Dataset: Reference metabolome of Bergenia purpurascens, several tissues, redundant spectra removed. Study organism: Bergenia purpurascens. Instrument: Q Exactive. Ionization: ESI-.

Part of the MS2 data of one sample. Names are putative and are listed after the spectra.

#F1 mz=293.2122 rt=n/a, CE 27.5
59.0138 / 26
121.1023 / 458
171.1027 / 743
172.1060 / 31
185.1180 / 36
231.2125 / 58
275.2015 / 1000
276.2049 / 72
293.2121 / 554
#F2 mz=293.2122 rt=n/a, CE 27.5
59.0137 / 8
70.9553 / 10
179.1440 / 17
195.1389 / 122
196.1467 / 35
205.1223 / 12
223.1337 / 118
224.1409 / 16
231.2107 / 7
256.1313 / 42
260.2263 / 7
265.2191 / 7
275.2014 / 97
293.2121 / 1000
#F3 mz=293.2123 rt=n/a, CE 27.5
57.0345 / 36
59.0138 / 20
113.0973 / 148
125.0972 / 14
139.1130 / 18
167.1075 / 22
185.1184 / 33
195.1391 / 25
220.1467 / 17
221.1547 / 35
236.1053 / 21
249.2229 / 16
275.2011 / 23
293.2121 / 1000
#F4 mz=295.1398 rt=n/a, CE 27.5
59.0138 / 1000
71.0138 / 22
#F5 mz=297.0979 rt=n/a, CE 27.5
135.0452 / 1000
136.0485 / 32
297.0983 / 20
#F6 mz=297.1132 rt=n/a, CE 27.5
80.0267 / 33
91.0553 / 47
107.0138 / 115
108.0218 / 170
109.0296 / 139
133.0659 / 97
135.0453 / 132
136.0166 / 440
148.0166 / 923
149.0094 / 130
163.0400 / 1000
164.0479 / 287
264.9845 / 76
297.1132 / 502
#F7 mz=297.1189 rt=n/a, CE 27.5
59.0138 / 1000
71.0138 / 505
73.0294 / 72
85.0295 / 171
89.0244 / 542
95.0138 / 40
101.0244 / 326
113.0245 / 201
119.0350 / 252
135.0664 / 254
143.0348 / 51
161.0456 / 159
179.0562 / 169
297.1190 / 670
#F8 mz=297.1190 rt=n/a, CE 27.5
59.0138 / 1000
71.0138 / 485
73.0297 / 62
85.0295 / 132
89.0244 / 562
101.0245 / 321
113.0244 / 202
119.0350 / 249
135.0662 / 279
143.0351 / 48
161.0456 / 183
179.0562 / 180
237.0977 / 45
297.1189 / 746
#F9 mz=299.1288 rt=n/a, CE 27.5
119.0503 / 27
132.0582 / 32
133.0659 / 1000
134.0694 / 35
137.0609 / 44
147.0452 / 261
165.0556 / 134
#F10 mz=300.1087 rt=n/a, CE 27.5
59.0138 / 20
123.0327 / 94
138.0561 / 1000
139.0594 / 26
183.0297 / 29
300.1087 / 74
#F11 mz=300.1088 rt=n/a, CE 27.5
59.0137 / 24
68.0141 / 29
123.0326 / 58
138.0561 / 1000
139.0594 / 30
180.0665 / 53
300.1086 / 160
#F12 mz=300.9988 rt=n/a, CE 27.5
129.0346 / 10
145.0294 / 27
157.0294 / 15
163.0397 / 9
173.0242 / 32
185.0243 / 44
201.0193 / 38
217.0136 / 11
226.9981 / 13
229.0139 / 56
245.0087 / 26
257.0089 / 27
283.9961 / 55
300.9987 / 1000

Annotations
F1 (293.2122): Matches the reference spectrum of FA 18:3;O: C18H30O3, ion [M-H]-.
F2 (293.2122): Peaks explained: 275.2014 C18H27O2-, 223.1337 C13H19O3-, 195.1389 C12H19O2-. Lipid FA 18:3;O (C18H30O3, [M-H]-), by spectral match. Belongs to fatty acid.
F3 (293.2123): [M-H]- of C18H30O3. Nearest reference: FA 18:3;O; the fit is partial.
F4 (295.1398): Composition C12H23O8-; not identified further. Estimated probability 1.00.
F5 (297.0979): Likely formula C14H18O7 ([M-H]-, ion C14H17O7-). Estimated probability 0.97.
F6 (297.1132): Likely formula C18H18O4 ([M-H]-, ion C18H17O4-).
Chance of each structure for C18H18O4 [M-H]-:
- CC=Cc1ccc(OC(C)C(=O)c2ccc(O)cc2O)cc1 (in silico), p=0.13
- not listed, p=0.87
F7 (297.1189): Composition C11H21O9-; not identified further. Estimated probability 1.00.
F8 (297.1190): Composition C11H21O9-; not identified further. Estimated probability 1.00.
F9 (299.1288): Composition C18H19O4-; not identified further. Estimated probability 0.99.
F10 (300.1087): Composition C13H18NO7-; not identified further.
F11 (300.1088): Composition C13H18NO7-; not identified further.
F12 (300.9988): C14H6O8, seen as [M-H]-. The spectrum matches Ellagic acid, O=c1oc2c(O)c(O)cc3c(=O)oc4c(O)c(O)cc1c4c23 (MSI level 2).
